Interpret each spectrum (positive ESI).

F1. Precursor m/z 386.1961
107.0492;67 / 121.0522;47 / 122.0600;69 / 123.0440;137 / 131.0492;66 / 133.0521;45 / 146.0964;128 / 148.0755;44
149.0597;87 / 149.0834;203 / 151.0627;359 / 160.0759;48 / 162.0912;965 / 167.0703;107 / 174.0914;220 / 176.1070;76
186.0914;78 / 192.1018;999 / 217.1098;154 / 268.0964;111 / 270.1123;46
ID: Composition C22H28NO5+; not identified further. Retention time: 546 s.
Assigned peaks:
  107.0492 C7H7O+
  122.0600 C7H8NO+
  123.0440 C7H7O2+
  131.0492 C9H7O+
  146.0964 C10H12N+
  148.0755 C9H10NO+
  149.0597 C9H9O2+
  149.0834 C9H11NO+•
  151.0627 C8H9NO2+•
  160.0759 C10H10NO+
  162.0912 C10H12NO+
  167.0703 C9H11O3+
  174.0914 C11H12NO+
  176.1070 C11H14NO+
  186.0914 C12H12NO+
  192.1018 C11H14NO2+
  217.1098 C13H15NO2+•
  268.0964 C16H14NO3+
  270.1123 C16H16NO3+

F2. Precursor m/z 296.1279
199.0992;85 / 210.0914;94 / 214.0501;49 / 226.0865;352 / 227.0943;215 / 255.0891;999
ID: Likely formula C18H17NO3 ([M+H]+, ion C18H18NO3+). Retention time: 542 s.
Assigned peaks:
  210.0914 C14H12NO+ (loss of C4H6O2)
  214.0501 C12H8NO3+ (loss of C6H10)
  226.0865 C14H12NO2+ (loss of C4H6O)
  227.0943 C14H13NO2+•
  255.0891 C15H13NO3+•

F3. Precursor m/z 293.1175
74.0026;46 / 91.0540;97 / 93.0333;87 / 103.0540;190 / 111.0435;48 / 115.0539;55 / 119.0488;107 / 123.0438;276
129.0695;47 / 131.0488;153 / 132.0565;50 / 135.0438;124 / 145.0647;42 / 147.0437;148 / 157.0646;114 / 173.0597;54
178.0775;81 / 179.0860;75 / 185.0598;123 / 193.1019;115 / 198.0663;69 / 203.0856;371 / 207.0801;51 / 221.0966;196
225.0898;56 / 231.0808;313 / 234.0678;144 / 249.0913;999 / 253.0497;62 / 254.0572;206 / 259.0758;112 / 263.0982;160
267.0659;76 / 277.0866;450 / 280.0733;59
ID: Composition C19H17O3+; not identified further. Retention time: 553 s.
Assigned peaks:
  91.0540 C7H7+
  93.0333 C6H5O+
  103.0540 C8H7+
  111.0435 C6H7O2+
  115.0539 C9H7+
  119.0488 C8H7O+
  123.0438 C7H7O2+
  129.0695 C10H9+
  131.0488 C9H7O+
  135.0438 C8H7O2+
  145.0647 C10H9O+
  147.0437 C9H7O2+
  157.0646 C11H9O+
  173.0597 C11H9O2+
  179.0860 C14H11+
  185.0598 C12H9O2+
  203.0856 C16H11+ (loss of C3H6O3)
  207.0801 C15H11O+ (loss of C4H6O2)
  225.0898 C15H13O2+ (loss of C4H4O)
  231.0808 C17H11O+ (loss of C2H6O2)
  234.0678 C16H10O2+•
  249.0913 C17H13O2+ (loss of C2H4O)

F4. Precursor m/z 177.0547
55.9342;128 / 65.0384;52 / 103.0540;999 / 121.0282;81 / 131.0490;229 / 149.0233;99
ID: Composition C10H9O3+; not identified further. Retention time: 549 s.
Assigned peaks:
  65.0384 C5H5+
  103.0540 C8H7+ (loss of C2H2O3)
  121.0282 C7H5O2+ (loss of C3H4O)
  131.0490 C9H7O+ (loss of CH2O2)
  149.0233 C8H5O3+ (loss of C2H4)

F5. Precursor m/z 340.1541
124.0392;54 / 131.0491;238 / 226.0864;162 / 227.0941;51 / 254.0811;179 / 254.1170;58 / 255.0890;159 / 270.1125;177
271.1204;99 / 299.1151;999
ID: Composition C20H22NO4+; not identified further. Retention time: 553 s.
Assigned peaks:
  124.0392 C6H6NO2+
  131.0491 C9H7O+
  226.0864 C14H12NO2+
  254.0811 C15H12NO3+ (loss of C5H10O)
  254.1170 C16H16NO2+ (loss of C4H6O2)
  255.0890 C15H13NO3+•
  270.1125 C16H16NO3+ (loss of C4H6O)
  299.1151 C17H17NO4+•

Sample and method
Species: Piper
Mass spectrometer: Orbitrap ID-X
Preparation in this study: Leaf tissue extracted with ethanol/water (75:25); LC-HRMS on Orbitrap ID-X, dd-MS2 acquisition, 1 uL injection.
Extract: ethanol/water 75:25
Method: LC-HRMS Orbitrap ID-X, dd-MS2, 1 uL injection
Material: leaf
Data set: Piper Plants LC-HRMS Screening
